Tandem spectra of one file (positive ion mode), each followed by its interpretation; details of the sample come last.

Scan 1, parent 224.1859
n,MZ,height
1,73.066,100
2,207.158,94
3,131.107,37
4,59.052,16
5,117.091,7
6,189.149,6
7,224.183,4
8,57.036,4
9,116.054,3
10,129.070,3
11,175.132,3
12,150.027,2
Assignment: Ion C10H26NO4+, likely [M+NH4]+ of C10H22O4; structure open. Class: Organooxygen compounds. It comes off at 29 s.
Peaks:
- 207.158 C10H23O4+ loss of NH3
- 189.149 C10H21O3+ loss of H2O + NH3
- 131.107 C7H15O2+ loss of C3H11NO2
- 117.091 C6H13O2+
- 73.066 C4H9O+
Chance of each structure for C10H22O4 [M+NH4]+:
- 0.11 COCC(C)OCC(C)OCC(C)O
- 0.05 1-[1-(2-methoxypropoxy)propan-2-yloxy]propan-2-ol, COC(C)COCC(C)OCC(C)O
- 0.03 1-[2-(2-methoxypropoxy)propoxy]propan-2-ol, COC(C)COC(C)COCC(C)O
- 0.81 something else

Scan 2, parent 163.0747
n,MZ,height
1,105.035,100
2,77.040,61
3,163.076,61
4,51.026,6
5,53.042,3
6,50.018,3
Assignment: Ion formula C10H11O2+; adduct and structure open. May be an in-source fragment. It comes off at 32 s.
Peaks:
- 163.076 C10H11O2+ (precursor)
- 105.035 C7H5O+ loss of C3H6O
- 77.040 C6H5+ loss of C4H6O2

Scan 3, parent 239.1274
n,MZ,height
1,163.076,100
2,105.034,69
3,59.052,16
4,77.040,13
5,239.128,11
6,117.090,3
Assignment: Ion C13H19O4+, likely [M+H]+ of C13H18O4; structure open. Class: Benzene and substituted derivatives. It comes off at 32 s.
Peaks:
- 239.128 C13H19O4+ (precursor)
- 163.076 C10H11O2+ loss of C3H8O2
- 105.034 C7H5O+
- 77.040 C6H5+
Chance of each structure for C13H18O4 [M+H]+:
- 0.30 1-(2-hydroxypropoxy)propan-2-yl benzoate, CC(O)COCC(C)OC(=O)c1ccccc1
- 0.12 3-(3-hydroxypropoxy)propyl benzoate, O=C(OCCCOCCCO)c1ccccc1
- 0.06 2-(2-hydroxypropoxy)propyl benzoate, CC(O)COC(C)COC(=O)c1ccccc1
- 0.06 1-(1-hydroxypropan-2-yloxy)propan-2-yl benzoate, CC(CO)OCC(C)OC(=O)c1ccccc1
- 0.03 2-(1-hydroxypropan-2-yloxy)propyl benzoate, CC(CO)OC(C)COC(=O)c1ccccc1
- 0.43 something else

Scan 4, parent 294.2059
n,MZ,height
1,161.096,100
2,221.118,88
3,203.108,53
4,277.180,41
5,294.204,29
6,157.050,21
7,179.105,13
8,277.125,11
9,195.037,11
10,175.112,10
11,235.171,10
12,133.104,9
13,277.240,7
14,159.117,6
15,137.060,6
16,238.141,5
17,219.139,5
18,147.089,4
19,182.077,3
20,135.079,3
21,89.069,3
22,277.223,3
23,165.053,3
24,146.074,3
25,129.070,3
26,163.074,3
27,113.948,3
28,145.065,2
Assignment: Ion formula C17H28NO3+; adduct and structure open. It comes off at 60 s.
Peaks:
- 294.204 C17H28NO3+ (precursor)
- 277.180 C17H25O3+ loss of NH3
- 235.171 C15H23O2+ loss of C2H5NO
- 221.118 C13H17O3+ loss of C4H11N
- 219.139 C14H19O2+ loss of C3H9NO
- 175.112 C12H15O+
- 161.096 C11H13O+
- 159.117 C12H15+
- 137.060 C8H9O2+

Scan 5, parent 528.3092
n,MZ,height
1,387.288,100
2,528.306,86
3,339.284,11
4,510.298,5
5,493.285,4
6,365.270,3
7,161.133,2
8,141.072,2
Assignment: Ion formula C27H47NO7P+; adduct and structure open. Class: Glycerophospholipids. It comes off at 87 s.
Peaks:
- 528.306 C27H47NO7P+ (precursor)
- 510.298 C27H45NO6P+ loss of H2O
- 387.288 C25H39O3+

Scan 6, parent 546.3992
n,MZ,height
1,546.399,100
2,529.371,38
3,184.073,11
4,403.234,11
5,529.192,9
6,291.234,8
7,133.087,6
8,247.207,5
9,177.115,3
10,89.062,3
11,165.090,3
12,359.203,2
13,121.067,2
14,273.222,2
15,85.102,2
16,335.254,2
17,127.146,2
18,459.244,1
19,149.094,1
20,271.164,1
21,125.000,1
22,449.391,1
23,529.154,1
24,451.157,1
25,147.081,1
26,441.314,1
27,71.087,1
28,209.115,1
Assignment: Ion C29H56NO8+, likely [M+NH4]+ of C29H52O8; structure open. Class: Benzene and substituted derivatives. It comes off at 87 s.
Peaks:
- 546.399 C29H56NO8+ (precursor)
- 529.371 C29H53O8+ loss of NH3
- 403.234 C20H35O8+
- 291.234 C19H31O2+
- 273.222 C19H29O+
- 247.207 C17H27O+
- 184.073 C9H12O4+•
- 165.090 C10H13O2+
- 85.102 C6H13+
Chance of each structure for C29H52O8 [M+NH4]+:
- 0.31 CCCCCCC(C)(C)c1ccc(OCCOCCOCCOCCOCCOCCOCCO)cc1
- 0.15 CCCCCCCCCc1ccc(OCCOCCOCCOCCOCCOCCOCCO)cc1
- 0.05 CCC(C)CCC(CC)c1ccc(OCCOCCOCCOCCOCCOCCOCCO)cc1
- 0.04 CC(C)CCCCCCc1ccc(OCCOCCOCCOCCOCCOCCOCCO)cc1
- 0.45 something else

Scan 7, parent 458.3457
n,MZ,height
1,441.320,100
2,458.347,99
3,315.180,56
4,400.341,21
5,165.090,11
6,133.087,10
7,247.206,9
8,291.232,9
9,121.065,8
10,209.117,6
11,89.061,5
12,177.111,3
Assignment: Ion formula C25H48NO6+; adduct and structure open. Class: Benzene and substituted derivatives. It comes off at 91 s.
Peaks:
- 458.347 C25H48NO6+ (precursor)
- 441.320 C25H45O6+ loss of NH3
- 400.341 C23H46NO4+ loss of C2H2O2
- 315.180 C16H27O6+
- 247.206 C17H27O+
- 209.117 C12H17O3+
- 165.090 C10H13O2+
- 121.065 C8H9O+

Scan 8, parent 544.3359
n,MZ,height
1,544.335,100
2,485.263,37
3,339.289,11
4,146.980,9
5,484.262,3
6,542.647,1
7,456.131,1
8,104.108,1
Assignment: Ion C26H52NNaO7P+, likely [M+Na]+ of C26H52NO7P; structure open. Class: Glycerophospholipids. It comes off at 100 s.
Peaks:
- 544.335 C26H52NNaO7P+ (precursor)
- 485.263 C23H43NaO7P+ loss of C3H9N

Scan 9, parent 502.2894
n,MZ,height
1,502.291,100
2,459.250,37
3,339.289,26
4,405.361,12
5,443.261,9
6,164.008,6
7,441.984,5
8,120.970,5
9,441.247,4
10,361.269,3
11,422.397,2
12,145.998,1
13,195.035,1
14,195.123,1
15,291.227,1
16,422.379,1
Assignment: Ion C23H46NNaO7P+, likely [M+Na]+ of C23H46NO7P; structure open. Class: Glycerophospholipids. It comes off at 107 s.
Peaks:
- 502.291 C23H46NNaO7P+ (precursor)
- 459.250 C21H41NaO7P+ loss of C2H5N
- 164.008 C2H8NNaO4P+

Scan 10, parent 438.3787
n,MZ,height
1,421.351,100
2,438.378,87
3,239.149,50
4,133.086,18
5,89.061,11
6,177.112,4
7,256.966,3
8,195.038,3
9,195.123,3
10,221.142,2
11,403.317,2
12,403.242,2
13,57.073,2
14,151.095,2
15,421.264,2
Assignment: Ion C23H52NO6+, likely [M+NH4]+ of C23H48O6; structure open. Class: Organooxygen compounds. It comes off at 110 s.
Peaks:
- 438.378 C23H52NO6+ (precursor)
- 421.351 C23H49O6+ loss of NH3
- 239.149 C10H23O6+
Chance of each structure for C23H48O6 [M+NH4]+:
- 0.20 2-[2-[2-[2-(2-tridecoxyethoxy)ethoxy]ethoxy]ethoxy]ethanol, CCCCCCCCCCCCCOCCOCCOCCOCCOCCO
- 0.08 CCCCCCCCCCCC(C)OCCOCCOCCOCCOCCO (in silico)
- 0.03 CC(C)CC(C)CCCC(C)CCOCCOCCOCCOCCOCCO
- 0.69 something else

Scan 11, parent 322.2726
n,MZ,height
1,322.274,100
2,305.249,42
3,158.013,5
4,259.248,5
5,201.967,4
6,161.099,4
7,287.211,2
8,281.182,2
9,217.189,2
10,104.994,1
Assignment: Ion formula C20H36NO2+; adduct and structure open. It comes off at 111 s.
Peaks:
- 322.274 C20H36NO2+ (precursor)
- 305.249 C20H33O2+ loss of NH3
Chance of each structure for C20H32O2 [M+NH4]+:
- 0.11 8-Abietenic acid, CC(C)C1CCC2=C(CCC3C(C)(C(=O)O)CCCC23C)C1
- 0.08 8(14)-Abietenic acid, CC(C)C1C=C2CCC3C(C)(C(=O)O)CCCC3(C)C2CC1
- 0.04 Dihydroisopimaric acid, CCC1(C)CCC2C(=CCC3C(C)(C(=O)O)CCCC23C)C1
- 0.77 something else

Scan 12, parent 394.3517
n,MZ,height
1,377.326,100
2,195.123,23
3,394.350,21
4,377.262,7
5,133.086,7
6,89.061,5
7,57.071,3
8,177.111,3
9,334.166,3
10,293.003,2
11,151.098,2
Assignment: Ion C21H48NO5+, likely [M+NH4]+ of C21H44O5; structure open. Class: Organooxygen compounds. It comes off at 112 s.
Peaks:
- 394.350 C21H48NO5+ (precursor)
- 377.326 C21H45O5+ loss of NH3
- 195.123 C8H19O5+
Chance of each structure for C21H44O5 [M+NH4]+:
- 0.26 2-[2-[2-(2-tridecoxyethoxy)ethoxy]ethoxy]ethanol, CCCCCCCCCCCCCOCCOCCOCCOCCO
- 0.03 2-[2-[2-[2-(11-methyldodecoxy)ethoxy]ethoxy]ethoxy]ethanol, CC(C)CCCCCCCCCCOCCOCCOCCOCCO
- 0.71 something else

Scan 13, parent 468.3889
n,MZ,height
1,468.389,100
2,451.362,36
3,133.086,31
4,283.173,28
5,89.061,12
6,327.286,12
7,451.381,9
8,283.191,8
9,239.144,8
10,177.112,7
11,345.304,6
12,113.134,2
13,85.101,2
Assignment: Ion C24H54NO7+, likely [M+NH4]+ of C24H50O7; structure open. Class: Organooxygen compounds. It comes off at 112 s.
Peaks:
- 468.389 C24H54NO7+ (precursor)
- 451.362 C24H51O7+ loss of NH3
- 283.173 C12H27O7+
- 85.101 C6H13+
Chance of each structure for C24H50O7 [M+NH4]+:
- 0.45 Hexaethylene glycol monododecyl ether, CCCCCCCCCCCCOCCOCCOCCOCCOCCOCCO
- 0.04 CCCCCCCCCCC(C)OCCOCCOCCOCCOCCOCCO (in silico)
- 0.03 CCCCCCCC(CCCC)OCCOCCOCCOCCOCCOCCO
- 0.48 something else

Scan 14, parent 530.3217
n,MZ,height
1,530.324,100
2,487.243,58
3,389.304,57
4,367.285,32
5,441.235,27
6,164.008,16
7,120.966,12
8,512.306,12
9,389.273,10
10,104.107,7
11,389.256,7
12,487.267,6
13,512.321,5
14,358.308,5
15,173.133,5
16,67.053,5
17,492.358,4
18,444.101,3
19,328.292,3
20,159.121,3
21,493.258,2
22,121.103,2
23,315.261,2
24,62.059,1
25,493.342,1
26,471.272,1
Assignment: Lipid: LPE 22:4 (C27H48NO7P, [M+H]+). The chain is known only by its carbons and double bonds. It comes off at 115 s.
Peaks:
- 530.324 C27H49NO7P+ (precursor)
- 487.267 C24H42NO7P+•
- 389.304 C25H41O3+
- 367.285 C22H39O4+
- 173.133 C13H17+

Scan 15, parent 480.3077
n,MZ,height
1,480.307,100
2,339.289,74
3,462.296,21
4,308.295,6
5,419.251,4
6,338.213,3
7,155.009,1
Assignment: Fragments are those of a lysophosphatidylethanolamine. Mass fits LPE 18:1, C23H46NO7P, as [M+H]+. Double-bond position and branching are not determined. It comes off at 117 s.
Peaks:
- 480.307 C23H47NO7P+ (precursor)
- 462.296 C23H45NO6P+ loss of H2O
- 339.289 C21H39O3+
- 308.295 C20H38NO+

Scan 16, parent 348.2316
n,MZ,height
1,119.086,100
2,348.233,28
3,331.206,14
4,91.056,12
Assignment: Ion C24H30NO+, likely [M+NH4]+ of C24H26O; structure open. It comes off at 126 s.
Peaks:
- 348.233 C24H30NO+ (precursor)
- 331.206 C24H27O+ loss of NH3
- 119.086 C9H11+
- 91.056 C7H7+
Chance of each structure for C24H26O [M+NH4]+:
- 0.18 2,4-Bis(1-methyl-1-phenylethyl)phenol, CC(C)(c1ccccc1)c1ccc(O)c(C(C)(C)c2ccccc2)c1
- 0.03 3,5-bis(2-phenylpropan-2-yl)phenol, CC(C)(c1ccccc1)c1cc(O)cc(C(C)(C)c2ccccc2)c1
- 0.79 something else

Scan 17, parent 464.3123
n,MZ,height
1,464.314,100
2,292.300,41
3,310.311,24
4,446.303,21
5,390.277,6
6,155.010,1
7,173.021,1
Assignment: [M+H]+ of LPE O-18:2, C23H46NO6P. It comes off at 131 s.
Peaks:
- 464.314 C23H47NO6P+ (precursor)
- 446.303 C23H45NO5P+ loss of H2O
- 390.277 C20H41NO4P+ loss of C3H6O2
- 310.311 C20H40NO+
- 292.300 C20H38N+

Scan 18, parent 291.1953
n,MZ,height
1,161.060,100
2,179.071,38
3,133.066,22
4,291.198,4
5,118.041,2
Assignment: Octinoxate, C18H26O3, [M+H]+, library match (level 2). SMILES CCCCC(CC)COC(=O)C=Cc1ccc(OC)cc1 Stereochemistry is not determined. (Cinnamic acids and derivatives). It comes off at 134 s.
Peaks:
- 291.198 C18H27O3+ (precursor)
- 179.071 C10H11O3+ (*OC(=O)C=Cc1ccc(OC)cc1)
- 161.060 C10H9O2+ (*C(=O)C=Cc1ccc(OC)cc1)
- 133.066 C9H9O+ (*C=Cc1ccc(OC)cc1)

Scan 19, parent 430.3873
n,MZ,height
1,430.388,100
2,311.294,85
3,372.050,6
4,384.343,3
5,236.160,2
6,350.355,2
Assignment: Ion formula C25H52NO4+; adduct and structure open. It comes off at 150 s.
Peaks:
- 430.388 C25H52NO4+ (precursor)
- 311.294 C20H39O2+
Chance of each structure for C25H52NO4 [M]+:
- 0.36 bis(2-hydroxyethyl)-methyl-(2-octadecanoyloxyethyl)azanium, CCCCCCCCCCCCCCCCCC(=O)OCC[N+](C)(CCO)CCO
- 0.64 something else

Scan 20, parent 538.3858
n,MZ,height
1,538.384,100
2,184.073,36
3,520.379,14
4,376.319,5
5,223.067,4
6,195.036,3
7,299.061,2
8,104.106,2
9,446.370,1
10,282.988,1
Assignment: Fragments are those of a lysophosphatidylcholine. Mass fits LPC 19:0, C27H56NO7P, as [M+H]+. It comes off at 163 s.
Peaks:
- 538.384 C27H57NO7P+ (precursor)
- 520.379 C27H55NO6P+ loss of H2O
- 184.073 C5H15NO4P+
- 104.106 C5H14NO+

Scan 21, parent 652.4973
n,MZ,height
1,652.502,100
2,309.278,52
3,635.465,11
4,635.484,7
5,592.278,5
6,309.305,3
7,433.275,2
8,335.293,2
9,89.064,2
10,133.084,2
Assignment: Ion C34H70NO10+, likely [M+NH4]+ of C34H66O10; structure open. It comes off at 176 s.
Peaks:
- 652.502 C34H70NO10+ (precursor)
- 309.278 C20H37O2+
Chance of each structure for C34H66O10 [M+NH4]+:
- 0.46 CCCCCCCCC=CCCCCCCCC(=O)OCCOCCOCCOCCOCCOCCOCCOCCO
- 0.54 something else

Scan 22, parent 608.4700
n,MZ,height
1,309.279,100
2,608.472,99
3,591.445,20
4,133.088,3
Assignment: Ion C32H66NO9+, likely [M+NH4]+ of C32H62O9; structure open. Class: Fatty Acyls. It comes off at 181 s.
Peaks:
- 608.472 C32H66NO9+ (precursor)
- 591.445 C32H63O9+ loss of NH3
- 309.279 C20H37O2+
Chance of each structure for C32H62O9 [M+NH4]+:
- 0.16 CCCCCCCCC=CCCCCCCCC(=O)OCCOCCOCCOCCOCCOCCOCCO (in silico)
- 0.84 something else

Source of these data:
Species: Mus musculus
Method: positive ion mode
Health: diabetic
Genotype: db/db diabetic
Material: Sciatic Nerve
Title: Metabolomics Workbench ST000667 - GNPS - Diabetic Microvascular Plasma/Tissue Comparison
